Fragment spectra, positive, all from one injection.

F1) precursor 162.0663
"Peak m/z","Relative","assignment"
"79.934","109",""
"84.960","351",""
"91.054","123","C7H7+ loss of CHN3O"
"95.061","661","C5H7N2+ loss of C3HNO"
"99.044","177",""
"101.079","134",""
"105.034","724","C7H5O+ loss of CH3N3"
"106.065","132","C7H8N+ loss of CN2O"
"116.071","265",""
"120.056","210","C6H6N3+ loss of C2H2O"
"124.040","321",""
"133.076","162",""
"134.060","370",""
"134.072","439","C7H8N3+ loss of CO"
"135.055","983","C7H7N2O+ loss of HCN"
"135.092","231",""
"145.077","131",""
"162.066","10000","C8H8N3O+ (precursor)"
Call: Ion formula C8H8N3O+; adduct and structure open. Confidence 0.96. Eluted at 0.7 min.

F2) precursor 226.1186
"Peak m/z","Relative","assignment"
"70.066","10000","C4H8N+"
"72.081","2405","C4H10N+"
"81.034","1500","C5H5O+"
"86.097","1771","C5H12N+"
"94.029","4470","C5H4NO+"
"98.060","5601","C5H8NO+"
"113.071","2600","C5H9N2O+"
"115.087","7368","C5H11N2O+"
"124.076","2081","C7H10NO+"
"126.055","3071","C6H8NO2+"
"130.050","1343","C5H8NO3+ loss of C5H8N2"
"138.055","1494","C7H8NO2+ loss of C3H8N2O"
"180.113","1556","C9H14N3O+ loss of CH2O2"
"181.097","1781","C9H13N2O2+ loss of CH3NO"
"181.134","1428",""
"208.109","2479","C10H14N3O2+ loss of H2O"
"209.116","1390","C10H15N3O2+•"
"226.119","7515","C10H16N3O3+ (precursor)"
Call: Ion C10H16N3O3+, likely [M+H]+ of C10H15N3O3; structure open. Class: Carboxylic acids and derivatives. Confidence 0.94. Eluted at 0.9 min.

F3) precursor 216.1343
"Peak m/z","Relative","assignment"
"70.065","432","C4H8N+"
"72.081","325",""
"75.056","805","C2H7N2O+"
"84.081","494","C5H10N+"
"86.097","10000","C5H12N+"
"87.100","376",""
"100.076","235",""
"112.076","250",""
"114.092","1188","C6H12NO+"
"126.091","1143","C7H12NO+ loss of C2H6N2O2"
"142.087","519","C7H12NO2+ loss of C2H6N2O"
"152.071","283",""
"154.087","1548","C8H12NO2+ loss of CH6N2O"
"171.113","598","C8H15N2O2+ loss of CH3NO"
"198.126","742",""
Call: Ion C9H18N3O3+, likely [M+H]+ of C9H17N3O3; structure open. Class: Carboxylic acids and derivatives. Confidence 0.76. Eluted at 0.9 min.
Chance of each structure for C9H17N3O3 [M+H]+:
  N-(2-amino-2-oxoethyl)-2-formamido-4-methylpentanamide, CC(C)CC(NC=O)C(=O)NCC(N)=O, p=0.07
  CCC(C)C(NC=O)C(=O)NCC(N)=O (in silico), p=0.06
  not listed, p=0.87

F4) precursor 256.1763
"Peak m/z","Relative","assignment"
"70.066","2791",""
"72.081","5073",""
"74.097","372",""
"84.081","323",""
"89.060","10000","C4H9O2+"
"105.034","364",""
"112.076","393",""
"115.087","365",""
"129.103","611",""
"133.086","6177","C6H13O3+"
"143.118","523",""
"149.060","1376",""
"151.097","543","C6H15O4+"
"157.061","2394",""
"177.112","523","C8H17O4+ loss of C2H9NO2"
"185.056","1040",""
"210.124","272",""
"239.150","1699","C10H23O6+ loss of NH3"
Call: Ion formula C10H26NO6+; adduct and structure open. Class: Organooxygen compounds. Confidence 0.99. Eluted at 1.0 min.

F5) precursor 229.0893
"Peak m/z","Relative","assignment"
"81.070","1553","C6H9+"
"97.065","837","C6H9O+"
"101.060","663","C5H9O2+"
"109.065","7153","C7H9O+"
"113.060","627","C6H9O2+"
"115.076","660","C6H11O2+"
"119.086","912","C9H11+"
"123.081","2039","C8H11O+"
"147.118","1292","C11H15+ loss of H2O3S"
"151.076","5845","C9H11O2+ loss of C2H6OS"
"151.111","1429","C10H15O+ loss of CH2O2S"
"155.070","625","C8H11O3+ loss of C3H6S"
"166.099","5601","C10H14O2+•"
"169.086","1973","C9H13O3+ loss of C2H4S"
"187.043","2385","C8H11O3S+ loss of C3H6"
"212.087","2280","C11H16O2S+•"
"214.066","793","C10H14O3S+•"
"229.090","10000","C11H17O3S+ (precursor)"
Call: Ion C11H17O3S+, likely [M+H]+ of C11H16O3S; structure open. Confidence 0.99. Eluted at 2.9 min.

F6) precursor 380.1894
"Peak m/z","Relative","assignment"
"97.065","485","C6H9O+"
"107.967","734",""
"121.102","589","C9H13+"
"123.081","441","C8H11O+"
"123.117","424","C9H15+"
"125.060","441","C7H9O2+"
"149.096","1360","C10H13O+"
"165.091","3081","C10H13O2+"
"167.107","3469","C10H15O2+"
"171.011","1887","C7H7O3S+"
"177.103","3821",""
"178.106","420",""
"213.059","9668","C10H13O3S+"
"214.062","466",""
"279.069","1161","C14H15O4S+"
"321.116","6973","C17H21O4S+ loss of C3H9N"
"363.163","10000","C20H27O4S+ loss of NH3"
"364.166","1368",""
Call: Ion C20H30NO4S+, likely [M+NH4]+ of C20H26O4S; structure open. Confidence 0.99. Eluted at 5.1 min.
Chance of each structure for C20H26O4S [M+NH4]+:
  Cc1cc(O)c(C(C)C)cc1S(=O)(=O)c1cc(C(C)C)c(O)cc1C, p=0.19
  Cc1cc(S(=O)(=O)c2cc(C)c(O)c(C(C)C)c2)cc(C(C)C)c1O (in silico), p=0.03
  not listed, p=0.78

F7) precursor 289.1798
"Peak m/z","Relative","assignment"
"83.049","2242","C5H7O+"
"90.976","596",""
"97.065","709","C6H9O+"
"106.086","565",""
"107.967","471",""
"111.044","484","C6H7O2+"
"111.081","2285","C7H11O+"
"113.060","576","C6H9O2+"
"123.081","534","C8H11O+"
"127.076","551","C7H11O2+"
"139.076","2546","C8H11O2+"
"169.086","1265","C9H13O3+"
"179.107","615","C11H15O2+"
"191.071","1821","C11H11O3+ loss of C7H14"
"201.128","508","C14H17O+ loss of C4H8O2"
"205.087","426","C12H13O3+ loss of C6H12"
"233.116","480",""
"289.180","10000","C18H25O3+ (precursor)"
Call: Ion formula C18H25O3+; adduct and structure open. Confidence 0.99. Eluted at 5.2 min.

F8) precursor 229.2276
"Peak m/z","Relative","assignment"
"57.070","1311","C4H9+"
"74.097","453","C4H12N+"
"130.159","10000","C8H20N+ loss of C5H9NO"
"131.163","211",""
"156.139","836","C9H18NO+ loss of C4H11N"
"229.228","1003","C13H29N2O+ (precursor)"
Call: Ion C13H29N2O+, likely [M+H]+ of C13H28N2O; structure open. Confidence 0.99. Eluted at 5.3 min.
Chance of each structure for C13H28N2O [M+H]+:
  1,1,3-tributylurea, CCCCNC(=O)N(CCCC)CCCC, p=0.28
  not listed, p=0.72

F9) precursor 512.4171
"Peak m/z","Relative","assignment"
"87.044","215",""
"89.060","10000","C4H9O2+"
"90.063","251",""
"133.086","6328","C6H13O3+"
"134.090","277",""
"177.113","1080","C8H17O4+"
"327.202","330",""
Call: Ion C26H58NO8+, likely [M+NH4]+ of C26H54O8; structure open. Class: Organooxygen compounds. Confidence 0.96. Eluted at 6.4 min.
Chance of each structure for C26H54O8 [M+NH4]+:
  Dodecylheptaglycol, CCCCCCCCCCCCOCCOCCOCCOCCOCCOCCOCCO, p=0.30
  CCCCCCCCCCC(C)OCCOCCOCCOCCOCCOCCOCCO (in silico), p=0.05
  not listed, p=0.65

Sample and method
Source: Homo sapiens
Instrument: Q Exactive
Run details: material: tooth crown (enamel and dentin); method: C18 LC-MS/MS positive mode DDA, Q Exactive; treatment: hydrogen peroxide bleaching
Dataset: phase 3 300 human teeth samples
Tags: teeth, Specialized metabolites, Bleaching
